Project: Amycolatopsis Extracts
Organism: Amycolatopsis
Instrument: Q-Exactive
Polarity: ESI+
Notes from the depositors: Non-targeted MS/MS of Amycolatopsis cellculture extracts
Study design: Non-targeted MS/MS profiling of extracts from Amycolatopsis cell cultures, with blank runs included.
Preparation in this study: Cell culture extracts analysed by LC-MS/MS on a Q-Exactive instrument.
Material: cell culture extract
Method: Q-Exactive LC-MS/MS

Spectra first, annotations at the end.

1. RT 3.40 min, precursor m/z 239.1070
101.0586 5
121.1012 10
123.0805 35 C8H11O+ (C8H4O lost)
155.0856 11 C12H11+ (C4H4O2 lost)
163.1116 4
183.1171 11 C14H15+ (C2O2 lost)
193.1007 24 C15H13+ (CH2O2 lost)
196.0884 6
197.0959 6 C14H13O+ (C2H2O lost)
211.1120 38 C15H15O+ (CO lost)
221.0966 22 C16H13O+ (H2O lost)
224.0834 100 C15H12O2+•
239.1070 60 precursor
2. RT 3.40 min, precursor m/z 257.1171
155.0854 7 C12H11+ (C4H6O3 lost)
158.0728 6
183.1169 10 C14H15+ (C2H2O3 lost)
193.1013 14 C15H13+ (CH2O2 + H2O lost)
197.0961 4 C14H13O+ (C2H4O2 lost)
211.1119 50 C15H15O+ (CH2O2 lost)
221.0964 17 C16H13O+ (2 H2O lost)
224.0834 60 C15H12O2+•
239.1067 100 C16H15O2+ (H2O lost)
3. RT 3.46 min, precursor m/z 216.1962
81.0701 30 C6H9+ (C6H17NO2 lost)
83.0857 43 C6H11+ (C6H15NO2 lost)
85.0649 7 C5H9O+ (C7H17NO lost)
93.0699 12 C7H9+ (C5H17NO2 lost)
95.0856 20 C7H11+ (C5H15NO2 lost)
97.0649 17 C6H9O+ (C6H17NO lost)
97.1013 39 C7H13+ (C5H13NO2 lost)
100.0758 9 C5H10NO+ (C7H16O lost)
107.0856 28 C8H11+ (C4H15NO2 lost)
109.1013 9 C8H13+ (C4H13NO2 lost)
111.0805 17 C7H11O+ (C5H15NO lost)
114.0914 7 C6H12NO+ (C6H14O lost)
121.1012 25 C9H13+ (C3H13NO2 lost)
123.1168 8 C9H15+ (C3H11NO2 lost)
125.0961 15
128.1073 7 C7H14NO+ (C5H12O lost)
135.1168 8 C10H15+ (C2H11NO2 lost)
139.1116 8 C9H15O+ (C3H11NO lost)
163.1483 100 C12H19+ (2 H2O + NH3 lost)
181.1588 54 C12H21O+ (H2O + NH3 lost)
198.1853 28 C12H24NO+ (H2O lost)
216.1963 14 precursor
4. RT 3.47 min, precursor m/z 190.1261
78.0011 9 CH4NOS+ (C8H16 lost)
86.0966 5 C5H12N+ (C4H8OS lost)
118.0652 3
130.0652 14
134.0635 24 C5H12NOS+ (C4H8 lost)
144.0809 9
148.0791 3 C6H14NOS+ (C3H6 lost)
172.0757 5
190.1260 100 precursor
5. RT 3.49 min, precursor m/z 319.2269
95.0857 24 C7H11+
107.0857 16 C8H11+
109.1011 15 C8H13+
119.0855 19 C9H11+
133.1012 20 C10H13+ (C10H18O3 lost)
145.1012 21 C11H13+ (C9H18O3 lost)
147.1167 18 C11H15+ (C9H16O3 lost)
159.1169 14 C12H15+ (C8H16O3 lost)
161.1328 25 C12H17+ (C8H14O3 lost)
173.1327 20 C13H17+ (C7H14O3 lost)
185.1329 17 C14H17+ (C6H14O3 lost)
187.1484 33 C14H19+ (C6H12O3 lost)
199.1482 20 C15H19+ (C5H12O3 lost)
229.1952 17 C17H25+ (C3H6O3 lost)
241.1951 34 C18H25+ (C2H6O3 lost)
245.1541 16 C16H21O2+ (C4H10O lost)
259.1686 23 C17H23O2+ (C3H8O lost)
273.2214 19 C19H29O+ (CH2O2 lost)
283.2061 16 C20H27O+ (2 H2O lost)
289.2158 44 C19H29O2+ (CH2O lost)
301.2157 100 C20H29O2+ (H2O lost)
319.2273 79 precursor

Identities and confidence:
1 (239.1070): The ion is C16H15O2+. (p = 0.96)
2 (257.1171): Likely formula C16H16O3 ([M+H]+, ion C16H17O3+).
3 (216.1962): The ion is C12H26NO2+.
4 (190.1261): The ion is C9H20NOS+.
5 (319.2269): The ion is C20H31O3+. (p = 1.00)
